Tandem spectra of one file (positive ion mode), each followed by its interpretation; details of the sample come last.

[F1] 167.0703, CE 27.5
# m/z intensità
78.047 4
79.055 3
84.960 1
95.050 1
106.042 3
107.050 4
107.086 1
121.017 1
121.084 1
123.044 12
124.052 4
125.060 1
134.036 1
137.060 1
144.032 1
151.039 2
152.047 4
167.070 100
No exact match. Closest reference: 4-Allylpyrocatechol, C=CCc1ccc(O)c(O)c1 ([M+H]+ 151.0754), shifted by +15.9949 (+O). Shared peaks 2, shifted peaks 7. That gives C9H10O3 ([M+H]+). The link is tentative. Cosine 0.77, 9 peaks.
Peak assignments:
79.055 C6H7+ loss of C3H4O3
95.050 C6H7O+ loss of C3H4O2
106.042 C7H6O+•
107.050 C7H7O+ loss of C2H4O2
123.044 C7H7O2+ loss of C2H4O
124.052 C7H8O2+•
151.039 C8H7O3+ loss of CH4
152.047 C8H8O3+•
167.070 C9H11O3+ (precursor)

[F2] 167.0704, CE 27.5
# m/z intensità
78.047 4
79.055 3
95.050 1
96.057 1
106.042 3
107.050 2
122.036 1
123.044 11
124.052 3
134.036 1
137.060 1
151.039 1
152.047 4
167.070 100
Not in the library, but it fragments like 4-Allylpyrocatechol (C=CCc1ccc(O)c(O)c1) offset by +15.9949 = +O. 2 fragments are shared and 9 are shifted. So [M+H]+ of C9H10O3. Reads as an extra oxygen (hydroxylated or oxidized form). The link is tentative. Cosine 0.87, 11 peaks.
Peak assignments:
79.055 C6H7+ loss of C3H4O3
95.050 C6H7O+ loss of C3H4O2
106.042 C7H6O+•
107.050 C7H7O+ loss of C2H4O2
123.044 C7H7O2+ loss of C2H4O
124.052 C7H8O2+•
134.036 C8H6O2+•
151.039 C8H7O3+ loss of CH4
152.047 C8H8O3+•
167.070 C9H11O3+ (precursor)

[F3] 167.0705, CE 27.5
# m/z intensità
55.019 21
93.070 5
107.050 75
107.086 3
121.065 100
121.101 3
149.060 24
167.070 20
Composition C9H11O3+; not identified further.
Peak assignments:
55.019 C3H3O+ loss of C6H8O2
93.070 C7H9+ loss of C2H2O3
107.050 C7H7O+ loss of C2H4O2
121.065 C8H9O+ loss of CH2O2
149.060 C9H9O2+ loss of H2O
167.070 C9H11O3+ (precursor)

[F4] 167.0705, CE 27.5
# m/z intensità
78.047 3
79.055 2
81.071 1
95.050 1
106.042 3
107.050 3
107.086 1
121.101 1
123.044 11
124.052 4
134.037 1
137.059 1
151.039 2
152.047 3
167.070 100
Composition C9H11O3+; not identified further.
Possible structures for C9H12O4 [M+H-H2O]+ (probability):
29% COc1cc(CO)cc(OC)c1O
71% not listed
Peak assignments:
78.047 C6H6+•
79.055 C6H7+ loss of C3H4O3
81.071 C6H9+ loss of C3H2O3
95.050 C6H7O+ loss of C3H4O2
106.042 C7H6O+•
107.050 C7H7O+ loss of C2H4O2
123.044 C7H7O2+ loss of C2H4O
124.052 C7H8O2+•
134.037 C8H6O2+•
137.059 C8H9O2+ loss of CH2O
151.039 C8H7O3+ loss of CH4
152.047 C8H8O3+•
167.070 C9H11O3+ (precursor)

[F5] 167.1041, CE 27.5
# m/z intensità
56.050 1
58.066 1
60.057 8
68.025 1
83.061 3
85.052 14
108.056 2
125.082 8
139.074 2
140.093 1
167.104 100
C6H11N6+; most likely C6H10N6 as [M+H]+. No structure assigned.
Possible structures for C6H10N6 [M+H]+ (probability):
34% Cyromazine, Nc1nc(N)nc(NC2CC2)n1
66% not listed
Peak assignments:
58.066 C3H8N+ loss of C3H3N5
83.061 C4H7N2+ loss of C2H4N4
108.056 C5H6N3+ loss of CH5N3
125.082 C5H9N4+ loss of CH2N2
167.104 C6H11N6+ (precursor)

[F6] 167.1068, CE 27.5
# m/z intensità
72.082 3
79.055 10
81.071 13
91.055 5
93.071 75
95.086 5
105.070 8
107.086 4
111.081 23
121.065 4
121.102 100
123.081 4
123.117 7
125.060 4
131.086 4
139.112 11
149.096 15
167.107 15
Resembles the [M+H]+ spectrum of FA 9:2 (m/z 155.1067); the precursor differs by +C. 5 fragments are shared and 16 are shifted. Likely C10H14O2, observed as [M+H]+. The scaffold is a hypothesis.
Peak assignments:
79.055 C6H7+ loss of C4H8O2
81.071 C6H9+ loss of C4H6O2
91.055 C7H7+ loss of C3H8O2
93.071 C7H9+ loss of C3H6O2
95.086 C7H11+ loss of C3H4O2
105.070 C8H9+ loss of C2H6O2
107.086 C8H11+ loss of C2H4O2
111.081 C7H11O+ loss of C3H4O
121.065 C8H9O+ loss of C2H6O
121.102 C9H13+ loss of CH2O2
123.081 C8H11O+ loss of C2H4O
125.060 C7H9O2+ loss of C3H6
131.086 C10H11+ loss of 2 H2O
149.096 C10H13O+ loss of H2O
167.107 C10H15O2+ (precursor)

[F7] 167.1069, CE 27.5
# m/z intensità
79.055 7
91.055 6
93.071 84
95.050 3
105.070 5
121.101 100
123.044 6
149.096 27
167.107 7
Level 3: related to the [M+H-H2O]+ ion of 3-hydroxy-4,6-nonadienoic acid, CCC=CC=CC(O)CC(=O)O, with +CH2 (+14.0157 Da). 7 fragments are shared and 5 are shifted. Ion formula C10H15O2+. Reads as one more CH2 (methylated form or homolog). The link is tentative.
Peak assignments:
79.055 C6H7+ loss of C4H8O2
91.055 C7H7+ loss of C3H8O2
93.071 C7H9+ loss of C3H6O2
95.050 C6H7O+ loss of C4H8O
105.070 C8H9+ loss of C2H6O2
121.101 C9H13+ loss of CH2O2
149.096 C10H13O+ loss of H2O
167.107 C10H15O2+ (precursor)

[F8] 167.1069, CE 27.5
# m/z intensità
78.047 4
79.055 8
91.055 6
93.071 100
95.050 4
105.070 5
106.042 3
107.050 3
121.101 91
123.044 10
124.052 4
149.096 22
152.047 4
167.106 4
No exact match. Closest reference: 3-hydroxy-4,6-nonadienoic acid, CCC=CC=CC(O)CC(=O)O ([M+H-H2O]+ 153.0910), shifted by +14.0157 (+CH2). (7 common, 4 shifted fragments) That gives C10H15O2+. Likely change: one more CH2 (methylated form or homolog). The formula is firmer than the structure. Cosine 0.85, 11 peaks.
Peak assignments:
79.055 C6H7+ loss of C4H8O2
91.055 C7H7+ loss of C3H8O2
93.071 C7H9+ loss of C3H6O2
95.050 C6H7O+ loss of C4H8O
105.070 C8H9+ loss of C2H6O2
107.050 C7H7O+ loss of C3H8O
121.101 C9H13+ loss of CH2O2
149.096 C10H13O+ loss of H2O
167.106 C10H15O2+ (precursor)

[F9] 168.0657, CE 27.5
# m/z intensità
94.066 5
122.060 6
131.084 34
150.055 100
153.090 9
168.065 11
C8H10NO3+; most likely C8H9NO3 as [M+H]+. No structure assigned.
Possible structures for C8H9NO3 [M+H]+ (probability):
37% Pyridoxal, Cc1ncc(CO)c(C=O)c1O
4% 2-Amino-3-methoxybenzoic acid, COc1cccc(C(=O)O)c1N
59% not listed
Peak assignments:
94.066 C6H8N+ loss of C2H2O3
122.060 C7H8NO+ loss of CH2O2
150.055 C8H8NO2+ loss of H2O
168.065 C8H10NO3+ (precursor)

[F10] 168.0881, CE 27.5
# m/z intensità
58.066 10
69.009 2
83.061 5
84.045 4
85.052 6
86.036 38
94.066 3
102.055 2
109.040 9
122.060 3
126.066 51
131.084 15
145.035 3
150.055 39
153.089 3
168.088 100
C6H10N5O+; most likely C6H9N5O as [M+H]+. No structure assigned.
Possible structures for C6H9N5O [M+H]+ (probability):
43% n-cyclopropylammeline, Nc1nc(O)nc(NC2CC2)n1
6% 6-amino-4-(prop-2-enylamino)-1H-1,3,5-triazin-2-one, C=CCNc1nc(N)[nH]c(=O)n1
51% not listed
Peak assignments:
58.066 C3H8N+ loss of C3H2N4O
69.009 C2HN2O+ loss of C4H9N3
83.061 C4H7N2+ loss of C2H3N3O
84.045 C4H6NO+ loss of C2H4N4
109.040 C5H5N2O+ loss of CH5N3
126.066 C5H8N3O+ loss of CH2N2
168.088 C6H10N5O+ (precursor)

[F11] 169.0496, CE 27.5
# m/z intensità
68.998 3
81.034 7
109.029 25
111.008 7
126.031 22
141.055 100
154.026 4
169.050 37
C8H9O4+; most likely C8H8O4 as [M+H]+. No structure assigned.
Possible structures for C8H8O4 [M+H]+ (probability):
30% 2,6-Dimethoxyquinone, COC1=CC(=O)C=C(OC)C1=O
17% 2,5-Dimethoxy-1,4-benzoquinone, COC1=CC(=O)C(OC)=CC1=O
9% 4,5-dimethoxycyclohexa-3,5-diene-1,2-dione, COC1=CC(=O)C(=O)C=C1OC
5% 3,5-dimethoxycyclohexa-3,5-diene-1,2-dione, COC1=CC(=O)C(=O)C(OC)=C1
39% not listed
Peak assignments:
81.034 C5H5O+ loss of C3H4O3
109.029 C6H5O2+ loss of C2H4O2
111.008 C5H3O3+ loss of C3H6O
126.031 C6H6O3+•
141.055 C7H9O3+ loss of CO
169.050 C8H9O4+ (precursor)

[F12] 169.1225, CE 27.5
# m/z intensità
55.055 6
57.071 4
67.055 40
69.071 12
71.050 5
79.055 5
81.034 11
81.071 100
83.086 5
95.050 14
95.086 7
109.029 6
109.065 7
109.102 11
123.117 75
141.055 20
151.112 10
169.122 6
Composition C10H17O2+; not identified further.
Peak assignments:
55.055 C4H7+ loss of C6H10O2
57.071 C4H9+ loss of C6H8O2
67.055 C5H7+ loss of C5H10O2
69.071 C5H9+ loss of C5H8O2
71.050 C4H7O+ loss of C6H10O
79.055 C6H7+ loss of C4H10O2
81.034 C5H5O+ loss of C5H12O
81.071 C6H9+ loss of C4H8O2
83.086 C6H11+ loss of C4H6O2
95.050 C6H7O+ loss of C4H10O
95.086 C7H11+ loss of C3H6O2
109.065 C7H9O+ loss of C3H8O
109.102 C8H13+ loss of C2H4O2
123.117 C9H15+ loss of CH2O2
151.112 C10H15O+ loss of H2O
169.122 C10H17O2+ (precursor)

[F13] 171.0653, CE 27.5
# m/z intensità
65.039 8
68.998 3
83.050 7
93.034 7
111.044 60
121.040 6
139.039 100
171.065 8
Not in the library, but it fragments like 2,6-Dimethoxy-4-methylphenol (COc1cc(C)cc(OC)c1O) offset by +1.9793 = +O -CH2. (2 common, 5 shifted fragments) That gives C8H10O4 ([M+H]+). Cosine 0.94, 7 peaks.
Peak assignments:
65.039 C5H5+ loss of C3H6O4
83.050 C5H7O+ loss of C3H4O3
93.034 C6H5O+ loss of C2H6O3
111.044 C6H7O2+ loss of C2H4O2
139.039 C7H7O3+ loss of CH4O
171.065 C8H11O4+ (precursor)

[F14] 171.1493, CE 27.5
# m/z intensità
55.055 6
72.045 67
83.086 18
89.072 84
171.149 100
C9H19N2O+; most likely C9H18N2O as [M+H]+. No structure assigned.
Possible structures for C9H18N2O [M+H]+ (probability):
28% 3-Cyclohexyl-1,1-dimethylurea, CN(C)C(=O)NC1CCCCC1
72% not listed
Peak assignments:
55.055 C4H7+ loss of C5H12N2O
72.045 C3H6NO+ loss of C6H13N
83.086 C6H11+ loss of C3H8N2O
89.072 C3H9N2O+ loss of C6H10
171.149 C9H19N2O+ (precursor)

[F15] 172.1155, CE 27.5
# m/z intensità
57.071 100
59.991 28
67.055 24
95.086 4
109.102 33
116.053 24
C9H18NS+; most likely C9H17NS as [M+H]+. No structure assigned.
Possible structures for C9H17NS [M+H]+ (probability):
12% 1-isothiocyanato-2,4,4-trimethylpentane, CC(CN=C=S)CC(C)(C)C
11% 1-isothiocyanatooctane, CCCCCCCCN=C=S
9% CC(C)CCCCCN=C=S (in silico)
3% 1-isothiocyanato-2-methylheptane, CCCCCC(C)CN=C=S
65% not listed
Peak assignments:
57.071 C4H9+ loss of C5H9NS
59.991 CH2NS+ loss of C8H16
67.055 C5H7+ loss of C4H11NS
109.102 C8H13+ loss of CH5NS
116.053 C5H10NS+ loss of C4H8

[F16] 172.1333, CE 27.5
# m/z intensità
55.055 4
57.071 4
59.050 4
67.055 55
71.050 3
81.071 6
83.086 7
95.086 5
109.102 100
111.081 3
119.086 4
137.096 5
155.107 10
Composition C9H18NO2+; not identified further.
Peak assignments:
57.071 C4H9+ loss of C5H9NO2
67.055 C5H7+ loss of C4H11NO2
81.071 C6H9+ loss of C3H9NO2
83.086 C6H11+ loss of C3H7NO2
95.086 C7H11+ loss of C2H7NO2
109.102 C8H13+ loss of CH5NO2
137.096 C9H13O+ loss of H2O + NH3
155.107 C9H15O2+ loss of NH3

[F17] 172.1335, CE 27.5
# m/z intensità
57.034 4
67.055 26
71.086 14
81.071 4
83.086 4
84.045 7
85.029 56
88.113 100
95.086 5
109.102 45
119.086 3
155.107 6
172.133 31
C9H18NO2+; most likely C9H17NO2 as [M+H]+. No structure assigned.
Possible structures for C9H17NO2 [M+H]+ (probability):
10% 4-oxo-N-pentylbutanamide, CCCCCNC(=O)CCC=O
3% N-(3-methylbutyl)-4-oxobutanamide, CC(C)CCNC(=O)CCC=O
3% CCC(C)CNC(=O)CCC=O (in silico)
84% not listed
Peak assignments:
67.055 C5H7+ loss of C4H11NO2
71.086 C5H11+ loss of C4H7NO2
81.071 C6H9+ loss of C3H9NO2
84.045 C4H6NO+ loss of C5H12O
85.029 C4H5O2+ loss of C5H13N
88.113 C5H14N+ loss of C4H4O2
95.086 C7H11+ loss of C2H7NO2
109.102 C8H13+ loss of CH5NO2
155.107 C9H15O2+ loss of NH3
172.133 C9H18NO2+ (precursor)

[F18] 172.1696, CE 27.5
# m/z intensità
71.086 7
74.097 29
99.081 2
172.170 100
C10H22NO+; most likely C10H21NO as [M+H]+. No structure assigned.
Possible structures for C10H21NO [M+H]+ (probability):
14% N,N-diethylhexanamide, CCCCCC(=O)N(CC)CC
86% not listed
Peak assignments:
71.086 C5H11+ loss of C5H11NO
74.097 C4H12N+ loss of C6H10O
99.081 C6H11O+ loss of C4H11N
172.170 C10H22NO+ (precursor)

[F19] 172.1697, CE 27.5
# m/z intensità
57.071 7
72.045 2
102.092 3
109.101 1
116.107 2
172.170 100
C10H22NO+; most likely C10H21NO as [M+H]+. No structure assigned.
Possible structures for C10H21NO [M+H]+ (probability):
42% N,N-Dimethyloctanamide, CCCCCCCC(=O)N(C)C
58% not listed
Peak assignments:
57.071 C4H9+ loss of C6H13NO
72.045 C3H6NO+ loss of C7H16
102.092 C5H12NO+ loss of C5H10
109.101 C8H13+ loss of C2H9NO
116.107 C6H14NO+ loss of C4H8
172.170 C10H22NO+ (precursor)

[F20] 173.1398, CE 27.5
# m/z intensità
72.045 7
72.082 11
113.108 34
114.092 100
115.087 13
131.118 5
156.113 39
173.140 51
[M+H]+ of Acetylagmatine (C7H16N4O); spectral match. CC(=O)NCCCCN=C(N)N No standard was run, so an isomer is possible. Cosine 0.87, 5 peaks.
Peak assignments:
113.108 C6H13N2+ loss of CH4N2O
114.092 C6H12NO+ (*CCCCNC(C)=O)
115.087 C5H11N2O+ loss of C2H6N2
131.118 C6H15N2O+ loss of CH2N2
156.113 C7H14N3O+ loss of NH3
173.140 C7H17N4O+ (precursor)

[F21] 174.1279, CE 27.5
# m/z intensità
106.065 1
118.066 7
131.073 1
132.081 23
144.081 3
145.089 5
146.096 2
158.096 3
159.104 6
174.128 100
Putatively 2,2,4-Trimethyl-1,2-dihydroquinoline (C12H15N, [M+H]+): CC1=CC(C)(C)Nc2ccccc21. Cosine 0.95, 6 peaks.
Peak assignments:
118.066 C8H8N+ loss of C4H8
132.081 C9H10N+ loss of C3H6
144.081 C10H10N+ loss of C2H6
145.089 C10H11N+•
158.096 C11H12N+ loss of CH4
159.104 C11H13N+•
174.128 C12H16N+ (precursor)

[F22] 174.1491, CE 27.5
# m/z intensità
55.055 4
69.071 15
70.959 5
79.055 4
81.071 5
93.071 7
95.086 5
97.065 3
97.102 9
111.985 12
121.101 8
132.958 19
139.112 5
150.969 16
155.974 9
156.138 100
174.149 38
C9H20NO2+; most likely C9H19NO2 as [M+H]+. No structure assigned.
Possible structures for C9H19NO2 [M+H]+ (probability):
49% 9-aminononanoic acid, NCCCCCCCCC(=O)O
51% not listed
Peak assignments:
55.055 C4H7+ loss of C5H13NO2
69.071 C5H9+ loss of C4H11NO2
81.071 C6H9+ loss of C3H11NO2
93.071 C7H9+ loss of C2H11NO2
95.086 C7H11+ loss of C2H9NO2
97.102 C7H13+ loss of C2H7NO2
121.101 C9H13+ loss of 2 H2O + NH3
139.112 C9H15O+ loss of H2O + NH3
156.138 C9H18NO+ loss of H2O
174.149 C9H20NO2+ (precursor)

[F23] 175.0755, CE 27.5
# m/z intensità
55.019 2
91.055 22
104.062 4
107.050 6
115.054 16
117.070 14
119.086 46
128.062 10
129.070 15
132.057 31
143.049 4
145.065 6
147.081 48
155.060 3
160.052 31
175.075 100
Composition C11H11O2+; not identified further.
Possible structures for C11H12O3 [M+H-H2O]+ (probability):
8% 2-methoxy-6-[(E)-prop-1-enyl]benzoic acid, CC=Cc1cccc(OC)c1C(=O)O
6% 5-methoxy-1,2-dihydronaphthalene-1,2-diol, COc1cccc2c1C=CC(O)C2O
4% 4-hydroxy-5-methoxy-3,4-dihydro-2H-naphthalen-1-one, COc1cccc2c1C(O)CCC2=O
4% Dehydrozingerone, COc1cc(C=CC(C)=O)ccc1O
78% not listed
Peak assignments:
91.055 C7H7+ loss of C4H4O2
107.050 C7H7O+ loss of C4H4O
115.054 C9H7+ loss of C2H4O2
117.070 C9H9+ loss of C2H2O2
119.086 C9H11+ loss of C2O2
128.062 C10H8+•
129.070 C10H9+ loss of CH2O2
132.057 C9H8O+•
143.049 C10H7O+ loss of CH4O
145.065 C10H9O+ loss of CH2O
147.081 C10H11O+ loss of CO
160.052 C10H8O2+•
175.075 C11H11O2+ (precursor)

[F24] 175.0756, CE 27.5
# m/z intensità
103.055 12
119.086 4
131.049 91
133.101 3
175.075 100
Composition C11H11O2+; not identified further.
Peak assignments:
103.055 C8H7+ loss of C3H4O2
119.086 C9H11+ loss of C2O2
131.049 C9H7O+ loss of C2H4O
175.075 C11H11O2+ (precursor)

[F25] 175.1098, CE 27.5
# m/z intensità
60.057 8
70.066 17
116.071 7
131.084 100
No confident match or formula.

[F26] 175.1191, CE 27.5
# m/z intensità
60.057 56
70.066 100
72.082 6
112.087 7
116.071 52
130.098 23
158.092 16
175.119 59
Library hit: Arginine; C6H14N4O2; [M+H]+; N=C(N)NCCCC(N)C(=O)O. (Organic acids and derivatives > Carboxylic acids and derivatives). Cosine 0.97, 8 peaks.
Peak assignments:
70.066 C4H8N+ loss of C2H7N3O2
72.082 C4H10N+ loss of C2H5N3O2
112.087 C5H10N3+ loss of CH5NO2
116.071 C5H10NO2+ (*CCCC(N)C(=O)O)
130.098 C5H12N3O+ loss of CH3NO
158.092 C6H12N3O2+ loss of NH3
175.119 C6H15N4O2+ (precursor)

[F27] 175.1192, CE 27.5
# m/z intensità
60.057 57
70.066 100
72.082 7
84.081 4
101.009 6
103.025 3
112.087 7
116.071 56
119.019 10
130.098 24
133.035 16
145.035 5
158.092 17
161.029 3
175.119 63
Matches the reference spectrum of Arginine. Formula C6H14N4O2, ion [M+H]+, structure N=C(N)NCCCC(N)C(=O)O. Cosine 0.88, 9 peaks.
Peak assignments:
70.066 C4H8N+ loss of C2H7N3O2
72.082 C4H10N+ loss of C2H5N3O2
112.087 C5H10N3+ loss of CH5NO2
116.071 C5H10NO2+ (*CCCC(N)C(=O)O)
130.098 C5H12N3O+ loss of CH3NO
158.092 C6H12N3O2+ loss of NH3
175.119 C6H15N4O2+ (precursor)

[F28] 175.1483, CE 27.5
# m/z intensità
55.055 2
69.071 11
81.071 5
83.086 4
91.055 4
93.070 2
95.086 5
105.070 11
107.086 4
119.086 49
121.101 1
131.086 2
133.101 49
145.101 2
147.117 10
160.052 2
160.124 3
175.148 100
Composition C13H19+; not identified further.
Possible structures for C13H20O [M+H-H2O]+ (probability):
12% 2,5,5-trimethyl-1,3,6,7-tetrahydronaphthalen-2-ol, CC1(O)CC=C2C(=CCCC2(C)C)C1
3% CC1=CC2=CC(O)CC(C)(C)C2CC1 (in silico)
85% not listed
Peak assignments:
55.055 C4H7+ loss of C9H12
69.071 C5H9+ loss of C8H10
81.071 C6H9+ loss of C7H10
83.086 C6H11+ loss of C7H8
91.055 C7H7+ loss of C6H12
95.086 C7H11+ loss of C6H8
105.070 C8H9+ loss of C5H10
107.086 C8H11+ loss of C5H8
119.086 C9H11+ loss of C4H8
133.101 C10H13+ loss of C3H6
145.101 C11H13+ loss of C2H6
147.117 C11H15+ loss of C2H4
175.148 C13H19+ (precursor)

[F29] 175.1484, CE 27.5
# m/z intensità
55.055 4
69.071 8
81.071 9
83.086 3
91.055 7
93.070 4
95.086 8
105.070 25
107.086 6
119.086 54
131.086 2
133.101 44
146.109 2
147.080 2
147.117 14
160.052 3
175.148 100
Composition C13H19+; not identified further.
Possible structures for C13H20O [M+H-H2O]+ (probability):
12% 2,5,5-trimethyl-1,3,6,7-tetrahydronaphthalen-2-ol, CC1(O)CC=C2C(=CCCC2(C)C)C1
3% CC1=CC2=CC(O)CC(C)(C)C2CC1 (in silico)
85% not listed
Peak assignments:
55.055 C4H7+ loss of C9H12
69.071 C5H9+ loss of C8H10
81.071 C6H9+ loss of C7H10
83.086 C6H11+ loss of C7H8
91.055 C7H7+ loss of C6H12
93.070 C7H9+ loss of C6H10
95.086 C7H11+ loss of C6H8
105.070 C8H9+ loss of C5H10
107.086 C8H11+ loss of C5H8
119.086 C9H11+ loss of C4H8
131.086 C10H11+ loss of C3H8
133.101 C10H13+ loss of C3H6
147.117 C11H15+ loss of C2H4
175.148 C13H19+ (precursor)

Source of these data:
Species named by the depositors: Selaginella moellendorffii
Instrument: Q Exactive
Project: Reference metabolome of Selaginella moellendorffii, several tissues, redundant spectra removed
